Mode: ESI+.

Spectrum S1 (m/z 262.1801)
high [above 30% of base peak] | 262.1803 [precursor]
mid [5-30%] | 164.1081 [C10H14NO+ loss of C6H10O], 189.0903 [C12H13O2+ loss of C4H11N], 161.0958 [C11H13O+ loss of C5H11NO], 123.0429, 137.0608, 245.1544 [C16H21O2+ loss of NH3], 147.0805 [C10H11O+ loss of C6H13NO], 179.1063 [C11H15O2+ loss of C5H9N], 149.0578, 260.1678, 146.0719, 206.1197 [C12H16NO2+ loss of C4H8], 190.0921, 159.0841, 123.0795, 133.0627, 110.0652, 220.1304, 220.1669, 147.0444 [C9H7O2+ loss of C7H17N], 107.0516, 145.1001 [C11H13+ loss of C5H11NO2], 218.1512, 219.1277, 169.0852, 138.0961, 120.0839, 121.0681, 132.0531, 121.0930, 107.0827, 109.0692, 124.0855, 218.1910 [C15H24N+ loss of CO2], 133.1009 [C10H13+ loss of C6H11NO2]
Call: Ion formula C16H24NO2+; adduct and structure open. It comes off at 796 s.

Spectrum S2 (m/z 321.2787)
high [above 30% of base peak] | 95.0855 [C7H11+], 81.0694 [C6H9+], 93.0694 [C7H9+], 79.0543 [C6H7+], 91.0527 [C7H7+], 119.0859 [C9H11+], 109.1016 [C8H13+], 107.0853 [C8H11+], 105.0694 [C8H9+], 67.0545 [C5H7+]
mid [5-30%] | 87.0438 [C4H7O2+], 121.1008, 321.2790 [precursor], 113.0593 [C6H9O2+], 147.1162 [C11H15+ loss of C10H22O2], 133.1004 [C10H13+ loss of C11H24O2], 95.0487 [C6H7O+], 131.0858 [C10H11+ loss of C11H26O2], 123.1152 [C9H15+ loss of C12H22O2], 135.1164 [C10H15+ loss of C11H22O2], 97.0643 [C6H9O+], 145.1009 [C11H13+ loss of C10H24O2], 83.0842 [C6H11+], 123.0789, 69.0697 [C5H9+], 265.0998, 235.1306, 173.1329 [C13H17+ loss of C8H20O2], 149.1326 [C11H17+ loss of C10H20O2], 159.1150, 109.0640 [C7H9O+], 193.0846, 137.0948, 83.0508 [C5H7O+], 94.0729, 319.2229
Call: Ion formula C21H37O2+; adduct and structure open. It comes off at 444 s.

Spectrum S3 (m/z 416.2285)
high [above 30% of base peak] | 216.1229 [C10H18NO4+]
mid [5-30%] | 159.0658 [C7H11O4+], 202.1083 [C9H16NO4+], 123.1177 [C9H15+], 416.2317 [precursor], 102.0906 [C5H12NO+], 145.0495 [C6H9O4+], 209.0825, 203.1076 [C13H15O2+], 99.0435 [C5H7O2+], 218.1255
low [below 5%] | 211.0900, 228.1219 [C11H18NO4+ loss of C9H16O4]
Call: C20H34NO8+; most likely C20H33NO8 as [M+H]+. No structure assigned. It comes off at 213 s.
Candidates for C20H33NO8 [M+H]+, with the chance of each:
  COC(=O)CCC(=O)OCCN1C(C)(C)CC(OC(=O)CCC(=O)O)CC1(C)C (in silico) 0.17
  something else 0.83

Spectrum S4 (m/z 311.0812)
high [above 30% of base peak] | 156.0768 [C6H10N3O2+ loss of C6H5NO2S], 156.0113 [C6H6NO2S+ loss of C6H9N3O2], 108.0444 [C6H6NO+]
mid [5-30%] | 311.0806 [precursor], 92.0494 [C6H6N+], 245.1035 [C12H13N4O2+ loss of H2O2S], 218.0233 [C6H8N3O4S+ loss of C6H7N], 154.0610 [C6H8N3O2+ loss of C6H7NO2S], 173.0586, 155.0690, 157.0797
low [below 5%] | 230.0799, 141.0535, 127.0499, 157.0144, 109.0473
Call: Ion formula C12H15N4O4S+; adduct and structure open. It comes off at 262 s.

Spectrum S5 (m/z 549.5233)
high [above 30% of base peak] | 123.0805, 531.5132 [C36H67O2+ loss of H2O], 109.1010 [C8H13+], 123.1163 [C9H15+], 137.0956, 95.0850 [C7H11+], 151.1475 [C11H19+], 124.0863, 532.5184, 97.0648 [C6H9O+], 137.1325 [C10H17+], 123.0403, 193.0838, 115.0753 [C6H11O2+], 169.0870 [C9H13O3+], 547.5087, 111.1162 [C8H15+], 111.0806 [C7H11O+], 101.0600 [C5H9O2+], 139.0739 [C8H11O2+], 121.0999, 197.0795, 237.1080, 139.1113 [C9H15O+], 295.1523, 195.0992, 109.0645 [C7H9O+], 155.1059 [C9H15O2+], 255.1213, 141.0914 [C8H13O2+], 153.0530, 179.1041, 99.0441 [C5H7O2+], 137.0587, 97.1006 [C7H13+], 153.0907 [C9H13O2+]
Call: Formula only (level 4): ion C36H69O3+; adduct uncertain. It comes off at 630 s.

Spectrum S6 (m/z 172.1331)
high [above 30% of base peak] | 128.1432 [C8H18N+ loss of CO2], 95.0854 [C7H11+ loss of C2H7NO2]
mid [5-30%] | 74.0610 [C3H8NO+ loss of C6H10O], 129.1456, 128.1069 [C7H14NO+ loss of C2H4O], 69.0698 [C5H9+ loss of C4H9NO2], 67.0544 [C5H7+ loss of C4H11NO2], 86.0976 [C5H12N+ loss of C4H6O2], 93.0703 [C7H9+ loss of C2H9NO2], 134.0967, 116.0696 [C5H10NO2+ loss of C4H8], 72.0787, 129.0702, 98.0606 [C5H8NO+ loss of C4H10O]
Call: Ion formula C9H18NO2+; adduct and structure open. It comes off at 795 s.

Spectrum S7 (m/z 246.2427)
high [above 30% of base peak] | 246.2429 [precursor], 228.2319 [C14H30NO+ loss of H2O]
mid [5-30%] | 109.0652, 121.1015, 123.0814, 124.0866, 244.2089, 88.0756, 106.0871, 102.0896, 148.0842, 139.0077, 70.0650, 111.0437
low [below 5%] | 67.0529 [C5H7+ loss of C9H25NO2]
Call: Ion formula C14H32NO2+; adduct and structure open. It comes off at 290 s.

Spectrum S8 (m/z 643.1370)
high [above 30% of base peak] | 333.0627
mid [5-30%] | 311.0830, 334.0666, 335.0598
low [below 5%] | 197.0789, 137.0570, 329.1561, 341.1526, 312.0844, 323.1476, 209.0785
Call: Ion formula C24H28N8NaO8S2+; adduct and structure open. Class: Benzene and substituted derivatives. It comes off at 264 s.

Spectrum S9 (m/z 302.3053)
high [above 30% of base peak] | 302.3048 [precursor]
mid [5-30%] | 284.2952 [C18H38NO+ loss of H2O], 106.0869
low [below 5%] | 285.2947, 95.0842 [C7H11+], 97.0632 [C6H9O+], 70.0655, 88.0751, 109.1025 [C8H13+ loss of C10H27NO2], 123.0813, 102.0925, 258.2762, 175.0285, 139.0724, 131.0735, 119.0864, 91.0550, 153.0919, 227.0633, 247.0906, 135.0802, 159.1204, 137.1013, 151.0755, 169.0785, 111.0796 [C7H11O+ loss of C11H29NO], 115.0732, 95.0489, 110.0687
Call: Ion formula C18H40NO2+; adduct and structure open. It comes off at 358 s.

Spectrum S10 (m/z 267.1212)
high [above 30% of base peak] | 159.0810 [C11H11O+ loss of C3H8O4], 249.1129 [C14H17O4+ loss of H2O], 129.0694 [C10H9+ loss of C4H10O5], 204.0770, 141.0703 [C11H9+ loss of C3H10O5], 144.0565, 157.0650 [C11H9O+ loss of C3H10O4], 170.0712, 131.0858 [C10H11+ loss of C4H8O5], 231.0994 [C14H15O3+ loss of 2 H2O]
mid [5-30%] | 187.0751 [C12H11O2+ loss of C2H8O3], 128.0620, 203.0704 [C12H11O3+ loss of C2H8O2], 145.0640 [C10H9O+ loss of C4H10O4], 161.0968 [C11H13O+ loss of C3H6O4], 171.0805 [C12H11O+ loss of C2H8O4], 193.0869, 161.0623, 116.0623, 158.0734, 189.0901 [C12H13O2+ loss of C2H6O3], 205.0829, 216.0794, 173.0596 [C11H9O2+ loss of C3H10O3], 174.0644, 175.0739 [C11H11O2+ loss of C3H8O3], 105.0709 [C8H9+ loss of C6H10O5], 172.0523, 167.0694 [C9H11O3+ loss of C5H8O2], 191.0716 [C11H11O3+ loss of C3H8O2], 169.0722, 153.0710 [C12H9+ loss of C2H10O5], 115.0549 [C9H7+ loss of C5H12O5], 267.1199, 201.0541 [C12H9O3+ loss of C2H10O2], 172.0848
Call: Ion formula C14H19O5+; adduct and structure open. It comes off at 224 s.

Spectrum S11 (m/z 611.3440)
high [above 30% of base peak] | 468.2493, 593.3322 [C33H45N4O6+ loss of H2O], 344.1731, 469.2519, 594.3369
mid [5-30%] | 311.0812 [C20H11N2O2+], 343.1631, 301.1566, 333.0637, 611.3461 [precursor], 289.1523, 470.2573, 609.3365, 194.0816 [C10H12NO3+], 180.1010 [C10H14NO2+], 595.3396, 305.1328, 345.1790, 295.1499, 329.1563, 211.0907 [C6H15N2O6+]
low [below 5%] | 325.1643, 311.1422, 367.1779, 309.1374, 169.0849, 450.2389, 339.1757, 209.0804, 302.1564, 273.1588, 369.1541, 123.0816, 295.1098, 355.1686, 267.1195
Call: C33H47N4O7+; most likely C33H46N4O7 as [M+H]+. No structure assigned. It comes off at 262 s.
Candidates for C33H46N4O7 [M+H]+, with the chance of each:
  CCC1C(C=C2NC(Cc3[nH]c(CC4NC(=O)C(C(C)O)=C4C)c(C)c3CCC(=O)O)=C(CCC(=O)O)C2C)NC(=O)C1C 0.06
  CC=C1C(O)NC(Cc2[nH]c(C=c3[nH]c(=C(O)C4NC(=O)C(C)C4CC)c(C)c3CCC(=O)O)c(CCC(=O)O)c2C)C1C 0.06
  something else 0.88

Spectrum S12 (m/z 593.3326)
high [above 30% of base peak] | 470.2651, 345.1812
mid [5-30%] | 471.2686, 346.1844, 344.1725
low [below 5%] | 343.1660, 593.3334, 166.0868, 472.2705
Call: C33H45N4O6+; most likely C33H44N4O6 as [M+H]+. No structure assigned. It comes off at 267 s.
Candidates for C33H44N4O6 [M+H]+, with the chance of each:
  Urobilinogen, CCC1=C(C)C(Cc2[nH]c(Cc3[nH]c(CC4NC(=O)C(C)=C4CC)c(C)c3CCC(=O)O)c(CCC(=O)O)c2C)NC1=O 0.49
  CCC1=C(C)C(Cc2[nH]c(Cc3[nH]c(CC4NC(=O)C(CC)=C4C)c(C)c3CCC(=O)O)c(CCC(=O)O)c2C)NC1=O 0.03
  CCC=C(C)C(Cc1[nH]c(C=C2N=C(CC3NC(=O)C(C)=C3CC)C(C)=C2CCC(=O)O)c(CCC(=O)O)c1C)NC=O 0.03
  something else 0.45

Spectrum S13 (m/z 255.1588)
high [above 30% of base peak] | 195.1374 [C12H19O2+ loss of C2H4O2], 109.1013 [C8H13+ loss of C6H10O4], 137.0954, 149.1319 [C11H17+ loss of C3H6O4], 139.0736, 151.1487 [C11H19+ loss of C3H4O4], 167.1428 [C11H19O+ loss of C3H4O3], 107.0844 [C8H11+ loss of C6H12O4], 111.0805 [C7H11O+ loss of C7H12O3], 123.0798, 95.0852 [C7H11+ loss of C7H12O4], 125.0957 [C8H13O+ loss of C6H10O3]
mid [5-30%] | 135.0811 [C9H11O+ loss of C5H12O3], 119.0853 [C9H11+ loss of C5H12O4], 123.1165 [C9H15+ loss of C5H8O4], 121.1010, 93.0701 [C7H9+ loss of C7H14O4], 159.1199, 110.1060, 109.0646 [C7H9O+ loss of C7H14O3], 153.0910 [C9H13O2+ loss of C5H10O2], 120.0916, 135.1161 [C10H15+ loss of C4H8O4], 149.0961 [C10H13O+ loss of C4H10O3], 191.1427 [C13H19O+ loss of CH2O2 + H2O], 133.1035, 179.1069 [C11H15O2+ loss of C3H8O2], 152.1482, 139.1123 [C9H15O+ loss of C5H8O3], 147.1153 [C11H15+ loss of C3H8O4], 81.0696 [C6H9+ loss of C8H14O4], 122.0700, 179.0686, 67.0535 [C5H7+ loss of C9H16O4], 131.0825, 172.9919
Call: Ion formula C14H23O4+; adduct and structure open. It comes off at 314 s.

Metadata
Organism: Homo sapiens
Mass spectrometer: maXis
Preparation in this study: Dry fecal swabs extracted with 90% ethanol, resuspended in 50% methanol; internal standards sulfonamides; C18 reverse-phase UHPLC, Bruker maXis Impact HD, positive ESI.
This injection: material: feces (swab extract); extract: 90% ethanol, resuspended in 50% methanol; method: C18 RP-UHPLC, positive ESI, Bruker maXis Impact HD
Study: feeding study
Repository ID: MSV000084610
